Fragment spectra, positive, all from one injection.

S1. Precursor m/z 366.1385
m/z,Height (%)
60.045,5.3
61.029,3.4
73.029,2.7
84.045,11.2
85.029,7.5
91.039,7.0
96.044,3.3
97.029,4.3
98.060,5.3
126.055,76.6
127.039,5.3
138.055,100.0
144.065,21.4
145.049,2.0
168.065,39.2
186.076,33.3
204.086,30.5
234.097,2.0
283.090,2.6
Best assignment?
Gal.beta.1-4GlcNAc, CC(=O)NC1C(O)OC(CO)C(OC2OC(CO)C(O)C(O)C2O)C1O or a close isomer (C14H25NO11, [M+H-H2O]+). Likely class: Organooxygen compounds. Confidence 0.99. RT 1.6 min.
Candidates for C14H25NO11 [M+H-H2O]+, with the chance of each: Glycan Lacto-N-biose, CC(=O)NC1C(O)OC(CO)C(O)C1OC1OC(CO)C(O)C(O)C1O 6%; Gal.beta.1-4GlcNAc, CC(=O)NC1C(O)OC(CO)C(OC2OC(CO)C(O)C(O)C2O)C1O 4%; something else 90%
Fragment ions: 204.086 C8H14NO5+ loss of C6H10O5; 186.076 C8H12NO4+ loss of C6H12O6; 168.065 C8H10NO3+ loss of C6H14O7; 144.065 C6H10NO3+; 138.055 C7H8NO2+; 127.039 C6H7O3+; 126.055 C6H8NO2+; 98.060 C5H8NO+; 97.029 C5H5O2+; 91.039 C3H7O3+; 85.029 C4H5O2+; 84.045 C4H6NO+; 60.045 C2H6NO+

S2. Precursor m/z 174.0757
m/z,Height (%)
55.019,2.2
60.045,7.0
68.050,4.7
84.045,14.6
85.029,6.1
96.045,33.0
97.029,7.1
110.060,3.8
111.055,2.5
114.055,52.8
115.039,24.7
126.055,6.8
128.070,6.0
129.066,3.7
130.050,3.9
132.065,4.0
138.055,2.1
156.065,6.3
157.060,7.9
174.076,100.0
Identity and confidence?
Composition C7H12NO4+; not identified further. Confidence 1.00. RT 1.6 min.
Fragment ions: 174.076 C7H12NO4+ (precursor); 156.065 C7H10NO3+ loss of H2O; 132.065 C5H10NO3+ loss of C2H2O; 130.050 C5H8NO3+ loss of C2H4O; 128.070 C6H10NO2+ loss of CH2O2; 126.055 C6H8NO2+ loss of CH4O2; 115.039 C5H7O3+ loss of C2H5NO; 114.055 C5H8NO2+ loss of C2H4O2; 110.060 C6H8NO+ loss of CH2O2 + H2O; 97.029 C5H5O2+ loss of C2H7NO2; 96.045 C5H6NO+ loss of C2H6O3; 85.029 C4H5O2+ loss of C3H7NO2; 84.045 C4H6NO+ loss of C3H6O3; 68.050 C4H6N+ loss of C3H6O4; 60.045 C2H6NO+ loss of C5H6O3; 55.019 C3H3O+ loss of C4H9NO3

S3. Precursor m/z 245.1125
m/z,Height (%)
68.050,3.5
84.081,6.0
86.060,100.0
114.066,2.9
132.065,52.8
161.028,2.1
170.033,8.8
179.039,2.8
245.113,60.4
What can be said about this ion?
Ion C10H17N2O5+, likely [M+H]+ of C10H16N2O5; structure open. Likely class: Carboxylic acids and derivatives. Confidence 1.00. RT 1.6 min.
Candidates for C10H16N2O5 [M+H]+, with the chance of each: HPHP dipeptide, O=C(O)C1CC(O)CN1C(=O)C1CC(O)CN1 32%; O=C(OC(=O)C1CC(O)CN1)C1CC(O)CN1 7%; O=C(OC1CCNC1C(=O)O)C1NCCC1O 7%; O=C(OC1CCNC1C(=O)O)C1CC(O)CN1 6%; something else 48%
Fragment ions: 245.113 C10H17N2O5+ (precursor); 132.065 C5H10NO3+ loss of C5H7NO2; 86.060 C4H8NO+ loss of C6H9NO4; 84.081 C5H10N+ loss of C5H7NO5

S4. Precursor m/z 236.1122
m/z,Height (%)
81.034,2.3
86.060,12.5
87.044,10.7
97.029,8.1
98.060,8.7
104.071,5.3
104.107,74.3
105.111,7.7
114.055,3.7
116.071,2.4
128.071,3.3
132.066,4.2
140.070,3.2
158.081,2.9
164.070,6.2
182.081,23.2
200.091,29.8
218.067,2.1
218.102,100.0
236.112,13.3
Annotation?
Ion C9H18NO6+, likely [M+H]+ of C9H17NO6; structure open. Likely class: Carboxylic acids and derivatives. Confidence 0.95. RT 1.6 min.
Fragment ions: 236.112 C9H18NO6+ (precursor); 218.102 C9H16NO5+ loss of H2O; 200.091 C9H14NO4+ loss of 2 H2O; 182.081 C9H12NO3+ loss of 3 H2O; 164.070 C9H10NO2+ loss of H8O4; 132.066 C5H10NO3+ loss of C4H8O3; 104.107 C5H14NO+ loss of C4H4O5; 104.071 C4H10NO2+ loss of C5H8O4; 98.060 C5H8NO+ loss of C4H10O5; 97.029 C5H5O2+ loss of C4H13NO4; 87.044 C4H7O2+ loss of C5H11NO4; 86.060 C4H8NO+ loss of C5H10O5

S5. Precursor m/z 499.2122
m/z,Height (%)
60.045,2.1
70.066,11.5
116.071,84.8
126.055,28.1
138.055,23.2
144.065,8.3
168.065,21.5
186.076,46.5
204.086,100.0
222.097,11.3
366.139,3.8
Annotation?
Level 3: related to the [M+H]+ ion of 3'-SLN, CC(=O)NC1C(O)OC(CO)C(OC2OC(CO)C(O)C(OC3(C(=O)O)CC(O)C(NC(C)=O)C(C(O)C(O)CO)O3)C2O)C1O, with -C6H8O6 (-176.0321 Da). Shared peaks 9, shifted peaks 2. So [M+H]+ of C19H34N2O13. Treat the relationship as a lead only. RT 1.6 min.
Fragment ions: 366.139 C14H24NO10+ loss of C5H11NO3; 222.097 C8H16NO6+; 204.086 C8H14NO5+; 186.076 C8H12NO4+; 168.065 C8H10NO3+; 144.065 C6H10NO3+; 138.055 C7H8NO2+; 126.055 C6H8NO2+; 116.071 C5H10NO2+

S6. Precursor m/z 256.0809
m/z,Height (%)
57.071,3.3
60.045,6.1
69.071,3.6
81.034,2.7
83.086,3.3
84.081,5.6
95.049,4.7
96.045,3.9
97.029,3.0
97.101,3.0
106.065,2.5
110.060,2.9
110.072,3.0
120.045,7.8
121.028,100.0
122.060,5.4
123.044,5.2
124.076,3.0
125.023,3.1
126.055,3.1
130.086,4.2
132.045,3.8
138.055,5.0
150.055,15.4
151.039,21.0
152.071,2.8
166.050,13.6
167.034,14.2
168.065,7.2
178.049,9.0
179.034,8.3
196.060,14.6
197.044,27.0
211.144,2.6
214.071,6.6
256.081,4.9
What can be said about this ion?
Ion C11H14NO6+, likely [M+H-2H2O]+ of C11H17NO8; structure open. Confidence 0.80. RT 1.6 min.
Candidates, with the chance of each: 5-N-Acetyl-2-deoxy-2,3-didehydro-neuraminic acid, CC(=O)NC1C(O)C=C(C(=O)O)OC1C(O)C(O)CO as [M+H-2H2O]+ 47%; CC(=O)NC1C2CC(O)(OC1C(O)C(O)CO)C(=O)O2 as [M+H-2H2O]+ 11%; CC(=O)NC1C=C(C(=O)O)OC(C(O)C(O)CO)C1O as [M+H-2H2O]+ 7%; CC1=NC2C(C=C(C(=O)O)OC2C(O)C(O)CO)O1 as [M+H-H2O]+ 5%; something else 30%
Fragment ions: 256.081 C11H14NO6+ (precursor); 214.071 C9H12NO5+ loss of C2H2O; 197.044 C9H9O5+ loss of C2H5NO; 196.060 C9H10NO4+ loss of C2H4O2; 179.034 C9H7O4+ loss of C2H7NO2; 178.049 C9H8NO3+ loss of C2H6O3; 168.065 C8H10NO3+ loss of C3H4O3; 167.034 C8H7O4+ loss of C3H7NO2; 166.050 C8H8NO3+ loss of C3H6O3; 151.039 C8H7O3+ loss of C3H7NO3; 150.055 C8H8NO2+ loss of C3H6O4; 138.055 C7H8NO2+ loss of C4H6O4; 123.044 C7H7O2+ loss of C4H7NO4; 122.060 C7H8NO+ loss of C4H6O5; 121.028 C7H5O2+ loss of C4H9NO4; 120.045 C7H6NO+ loss of C4H8O5; 95.049 C6H7O+ loss of C5H7NO5; 84.081 C5H10N+ loss of C6H4O6; 60.045 C2H6NO+ loss of C9H8O5

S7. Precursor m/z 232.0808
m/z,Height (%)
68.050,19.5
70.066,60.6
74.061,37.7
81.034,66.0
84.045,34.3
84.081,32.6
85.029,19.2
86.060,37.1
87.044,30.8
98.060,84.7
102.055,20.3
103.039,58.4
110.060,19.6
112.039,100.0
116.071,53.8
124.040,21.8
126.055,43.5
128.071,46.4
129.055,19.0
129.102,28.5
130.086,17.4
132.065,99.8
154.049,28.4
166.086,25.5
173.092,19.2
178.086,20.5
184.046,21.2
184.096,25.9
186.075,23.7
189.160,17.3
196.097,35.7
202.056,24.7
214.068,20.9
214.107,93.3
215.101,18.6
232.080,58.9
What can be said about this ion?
Composition C9H14NO6+; not identified further. Confidence 0.94. RT 1.6 min.
Fragment ions: 232.080 C9H14NO6+ (precursor); 186.075 C8H12NO4+ loss of CH2O2; 154.049 C7H8NO3+ loss of C2H6O3; 132.065 C5H10NO3+ loss of C4H4O3; 130.086 C6H12NO2+ loss of C3H2O4; 129.055 C6H9O3+ loss of C3H5NO3; 128.071 C6H10NO2+ loss of C3H4O4; 126.055 C6H8NO2+ loss of C3H6O4; 124.040 C6H6NO2+ loss of C3H8O4; 116.071 C5H10NO2+ loss of C4H4O4; 112.039 C5H6NO2+ loss of C4H8O4; 110.060 C6H8NO+ loss of C3H6O5; 103.039 C4H7O3+ loss of C5H7NO3; 102.055 C4H8NO2+ loss of C5H6O4; 98.060 C5H8NO+ loss of C4H6O5; 87.044 C4H7O2+ loss of C5H7NO4; 86.060 C4H8NO+ loss of C5H6O5; 85.029 C4H5O2+ loss of C5H9NO4; 84.081 C5H10N+ loss of C4H4O6; 84.045 C4H6NO+ loss of C5H8O5; 81.034 C5H5O+ loss of C4H9NO5; 74.061 C3H8NO+ loss of C6H6O5; 70.066 C4H8N+ loss of C5H6O6; 68.050 C4H6N+ loss of C5H8O6

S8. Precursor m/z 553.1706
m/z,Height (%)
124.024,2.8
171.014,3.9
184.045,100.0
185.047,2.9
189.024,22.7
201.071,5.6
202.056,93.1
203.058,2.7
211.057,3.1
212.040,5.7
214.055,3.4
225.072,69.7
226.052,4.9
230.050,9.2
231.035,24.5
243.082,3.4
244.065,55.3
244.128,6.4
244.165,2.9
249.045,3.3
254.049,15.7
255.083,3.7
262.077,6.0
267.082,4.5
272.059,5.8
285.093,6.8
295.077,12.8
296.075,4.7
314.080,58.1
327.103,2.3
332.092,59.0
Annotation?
Not annotated. RT 1.6 min.

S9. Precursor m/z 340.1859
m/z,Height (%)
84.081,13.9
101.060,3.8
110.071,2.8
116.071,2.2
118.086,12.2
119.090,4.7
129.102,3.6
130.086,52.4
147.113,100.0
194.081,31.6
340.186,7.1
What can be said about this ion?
Ion C16H26N3O5+, likely [M+H]+ of C16H25N3O5; structure open. Confidence 0.77. RT 1.6 min.
Candidates for C16H25N3O5 [M+H]+, with the chance of each: NC(CCCCNCc1cc(CC(N)C(=O)O)ccc1O)C(=O)O (in silico) 10%; something else 90%
Fragment ions: 340.186 C16H26N3O5+ (precursor); 194.081 C10H12NO3+ loss of C6H14N2O2; 147.113 C6H15N2O2+ loss of C10H11NO3; 130.086 C6H12NO2+; 118.086 C5H12NO2+; 84.081 C5H10N+

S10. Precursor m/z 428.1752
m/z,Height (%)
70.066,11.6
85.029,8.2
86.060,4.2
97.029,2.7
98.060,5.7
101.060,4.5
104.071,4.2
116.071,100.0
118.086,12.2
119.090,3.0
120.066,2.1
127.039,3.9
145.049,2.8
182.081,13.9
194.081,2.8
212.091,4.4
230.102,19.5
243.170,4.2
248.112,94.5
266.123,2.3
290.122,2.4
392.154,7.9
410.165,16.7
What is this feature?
Composition C16H30NO12+; not identified further. Confidence 1.00. RT 1.6 min.
Fragment ions: 410.165 C16H28NO11+ loss of H2O; 392.154 C16H26NO10+ loss of 2 H2O; 248.112 C10H18NO6+ loss of C6H12O6; 230.102 C10H16NO5+ loss of C6H14O7; 212.091 C10H14NO4+; 182.081 C9H12NO3+; 118.086 C5H12NO2+; 116.071 C5H10NO2+; 104.071 C4H10NO2+; 101.060 C5H9O2+; 98.060 C5H8NO+; 86.060 C4H8NO+; 85.029 C4H5O2+; 70.066 C4H8N+

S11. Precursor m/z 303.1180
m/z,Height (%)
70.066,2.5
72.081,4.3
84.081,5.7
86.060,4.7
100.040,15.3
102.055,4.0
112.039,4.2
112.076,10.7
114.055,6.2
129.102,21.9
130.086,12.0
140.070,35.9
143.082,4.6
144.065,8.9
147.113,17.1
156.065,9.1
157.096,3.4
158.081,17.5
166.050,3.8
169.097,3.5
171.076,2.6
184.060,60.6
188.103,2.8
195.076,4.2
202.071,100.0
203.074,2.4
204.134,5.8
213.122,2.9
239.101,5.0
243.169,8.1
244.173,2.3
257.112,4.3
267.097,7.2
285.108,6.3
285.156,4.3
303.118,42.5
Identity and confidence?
Ion C12H19N2O7+, likely [M+H]+ of C12H18N2O7; structure open. Likely class: Carboxylic acids and derivatives. Confidence 0.78. RT 1.6 min.
Candidates, with the chance of each: 3''-deamino-3''-oxonicotianamine, O=C(O)C(=O)CCNC(CCN1CCC1C(=O)O)C(=O)O as [M+H]+ 38%; Mugineic acid, O=C(O)C(O)CCNC(C(=O)O)C(O)CN1CCC1C(=O)O as [M+H-H2O]+ 10%; something else 52%
Fragment ions: 303.118 C12H19N2O7+ (precursor); 285.108 C12H17N2O6+ loss of H2O; 267.097 C12H15N2O5+ loss of 2 H2O; 257.112 C11H17N2O5+ loss of CH2O2; 202.071 C8H12NO5+ loss of C4H7NO2; 195.076 C9H11N2O3+ loss of C3H8O4; 184.060 C8H10NO4+ loss of C4H9NO3; 158.081 C7H12NO3+ loss of C5H7NO4; 156.065 C7H10NO3+ loss of C5H9NO4; 147.113 C6H15N2O2+ loss of C6H4O5; 144.065 C6H10NO3+ loss of C6H9NO4; 143.082 C6H11N2O2+ loss of C6H8O5; 140.070 C7H10NO2+ loss of C5H9NO5; 130.086 C6H12NO2+ loss of C6H7NO5; 129.102 C6H13N2O+ loss of C6H6O6; 114.055 C5H8NO2+ loss of C7H11NO5; 112.076 C6H10NO+ loss of C6H9NO6; 112.039 C5H6NO2+ loss of C7H13NO5; 102.055 C4H8NO2+; 100.040 C4H6NO2+; 86.060 C4H8NO+; 84.081 C5H10N+; 72.081 C4H10N+

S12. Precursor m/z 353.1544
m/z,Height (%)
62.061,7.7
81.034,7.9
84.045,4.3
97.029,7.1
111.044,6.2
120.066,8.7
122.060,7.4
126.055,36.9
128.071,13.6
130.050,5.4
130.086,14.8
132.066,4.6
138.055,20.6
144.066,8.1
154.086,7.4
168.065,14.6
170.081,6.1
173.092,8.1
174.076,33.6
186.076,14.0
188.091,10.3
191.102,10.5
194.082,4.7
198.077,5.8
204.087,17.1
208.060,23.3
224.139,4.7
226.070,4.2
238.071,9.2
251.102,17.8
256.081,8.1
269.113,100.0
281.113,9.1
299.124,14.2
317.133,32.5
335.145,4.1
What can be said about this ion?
Ion C13H25N2O9+, likely [M+H]+ of C13H24N2O9; structure open. Likely class: Carboxylic acids and derivatives. Confidence 0.94. RT 1.6 min.
Fragment ions: 335.145 C13H23N2O8+ loss of H2O; 317.133 C13H21N2O7+ loss of 2 H2O; 299.124 C13H19N2O6+ loss of 3 H2O; 281.113 C13H17N2O5+ loss of H8O4; 269.113 C12H17N2O5+ loss of CH8O4; 256.081 C11H14NO6+ loss of C2H11NO3; 251.102 C12H15N2O4+ loss of CH10O5; 238.071 C11H12NO5+ loss of C2H13NO4; 226.070 C10H12NO5+ loss of C3H13NO4; 208.060 C10H10NO4+ loss of C3H15NO5; 204.087 C8H14NO5+ loss of C5H11NO4; 194.082 C10H12NO3+ loss of C3H13NO6; 191.102 C7H15N2O4+ loss of C6H10O5; 188.091 C8H14NO4+ loss of C5H11NO5; 186.076 C8H12NO4+ loss of C5H13NO5; 174.076 C7H12NO4+ loss of C6H13NO5; 173.092 C7H13N2O3+ loss of C6H12O6; 170.081 C8H12NO3+ loss of C5H13NO6; 168.065 C8H10NO3+ loss of C5H15NO6; 154.086 C8H12NO2+ loss of C5H13NO7; 144.066 C6H10NO3+; 138.055 C7H8NO2+; 132.066 C5H10NO3+; 130.086 C6H12NO2+; 130.050 C5H8NO3+; 128.071 C6H10NO2+; 126.055 C6H8NO2+; 122.060 C7H8NO+; 120.066 C4H10NO3+; 111.044 C6H7O2+; 97.029 C5H5O2+; 84.045 C4H6NO+; 81.034 C5H5O+; 62.061 C2H8NO+

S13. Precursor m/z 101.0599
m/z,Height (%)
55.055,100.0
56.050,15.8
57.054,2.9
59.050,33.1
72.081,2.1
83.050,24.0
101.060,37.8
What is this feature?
Composition C5H9O2+; not identified further. Possibly formed in the source. Confidence 0.95. RT 1.6 min.
Fragment ions: 101.060 C5H9O2+ (precursor); 83.050 C5H7O+ loss of H2O; 59.050 C3H7O+ loss of C2H2O; 55.055 C4H7+ loss of CH2O2

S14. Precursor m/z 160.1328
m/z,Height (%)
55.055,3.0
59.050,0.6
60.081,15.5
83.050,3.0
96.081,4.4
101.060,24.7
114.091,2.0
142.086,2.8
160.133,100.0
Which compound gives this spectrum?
Composition C8H18NO2+; not identified further. Confidence 1.00. RT 1.6 min.
Fragment ions: 160.133 C8H18NO2+ (precursor); 114.091 C6H12NO+ loss of C2H6O; 101.060 C5H9O2+ loss of C3H9N; 96.081 C6H10N+ loss of C2H8O2; 83.050 C5H7O+ loss of C3H11NO; 60.081 C3H10N+ loss of C5H8O2; 55.055 C4H7+ loss of C4H11NO2

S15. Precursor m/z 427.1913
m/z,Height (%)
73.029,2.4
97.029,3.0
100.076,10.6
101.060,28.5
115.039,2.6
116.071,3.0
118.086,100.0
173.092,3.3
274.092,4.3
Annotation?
Composition C16H31N2O11+; not identified further. Another ion of the same compound would help confirm this. Confidence 0.92. RT 1.7 min.
Fragment ions: 118.086 C5H12NO2+; 101.060 C5H9O2+; 100.076 C5H10NO+

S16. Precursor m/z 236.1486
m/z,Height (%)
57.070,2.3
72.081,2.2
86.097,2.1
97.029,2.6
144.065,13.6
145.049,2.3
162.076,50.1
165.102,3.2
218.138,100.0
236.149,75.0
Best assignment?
Level 3: related to the [M+H]+ ion of a known compound, CCC(C)C(C)NC(C=O)C(O)C(O)C(O)CO, with -C2H4 (-28.0313 Da). 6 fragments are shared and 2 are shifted. That gives C10H21NO5 ([M+H]+). Treat the relationship as a lead only. RT 1.7 min.
Fragment ions: 236.149 C10H22NO5+ (precursor); 218.138 C10H20NO4+ loss of H2O; 162.076 C6H12NO4+ loss of C4H10O; 97.029 C5H5O2+ loss of C5H17NO3; 57.070 C4H9+ loss of C6H13NO5

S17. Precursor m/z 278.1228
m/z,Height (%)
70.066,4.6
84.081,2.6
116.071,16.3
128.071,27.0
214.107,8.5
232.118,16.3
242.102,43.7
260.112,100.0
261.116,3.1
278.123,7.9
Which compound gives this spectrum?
Ion C11H20NO7+, likely [M+H]+ of C11H19NO7; structure open. Likely class: Carboxylic acids and derivatives. Confidence 0.99. RT 1.7 min.
Candidates for C11H19NO7 [M+H]+, with the chance of each: N-(1-Deoxy-1-fructosyl)proline, O=C(O)C1CCCN1CC1(O)OC(CO)C(O)C1O 27%; O=C(O)C1CCCN1CC1(O)OCC(O)C(O)C1O 16%; O=C(OCC1OC(O)C(O)C(O)C1O)C1CCCN1 4%; O=CC(O)C(O)C(O)C(O)CN1CCCC1C(=O)O (in silico) 4%; something else 49%
Fragment ions: 278.123 C11H20NO7+ (precursor); 260.112 C11H18NO6+ loss of H2O; 242.102 C11H16NO5+ loss of 2 H2O; 232.118 C10H18NO5+ loss of CH2O2; 214.107 C10H16NO4+ loss of CH2O2 + H2O; 128.071 C6H10NO2+ loss of C5H10O5; 116.071 C5H10NO2+ loss of C6H10O5; 70.066 C4H8N+

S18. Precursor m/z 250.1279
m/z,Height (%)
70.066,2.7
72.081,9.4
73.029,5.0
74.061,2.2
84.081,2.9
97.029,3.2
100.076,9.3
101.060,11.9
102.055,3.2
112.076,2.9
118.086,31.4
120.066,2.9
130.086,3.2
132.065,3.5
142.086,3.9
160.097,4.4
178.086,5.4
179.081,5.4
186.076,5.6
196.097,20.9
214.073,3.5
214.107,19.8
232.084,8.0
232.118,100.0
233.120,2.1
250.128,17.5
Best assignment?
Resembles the [M+H]+ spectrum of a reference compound (CC(CO)NC(C=O)C(O)C(O)C(O)CO, m/z 238.1285); the precursor differs by +C. (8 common, 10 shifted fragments) Formula C10H19NO6, [M+H]+. The formula is firmer than the structure. RT 1.7 min.
Fragment ions: 250.128 C10H20NO6+ (precursor); 232.118 C10H18NO5+ loss of H2O; 214.107 C10H16NO4+ loss of 2 H2O; 196.097 C10H14NO3+ loss of 3 H2O; 178.086 C10H12NO2+ loss of H8O4; 142.086 C7H12NO2+ loss of C3H8O4; 130.086 C6H12NO2+ loss of C4H8O4; 118.086 C5H12NO2+ loss of C5H8O4; 112.076 C6H10NO+ loss of C4H10O5; 100.076 C5H10NO+ loss of C5H10O5; 97.029 C5H5O2+ loss of C5H15NO4; 84.081 C5H10N+ loss of C5H10O6; 70.066 C4H8N+ loss of C6H12O6

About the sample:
Species: Mus musculus
Treatment: high-fat diet
Project: The effect of Hyperoside in High-fat Fed mus on Metabolism
Repository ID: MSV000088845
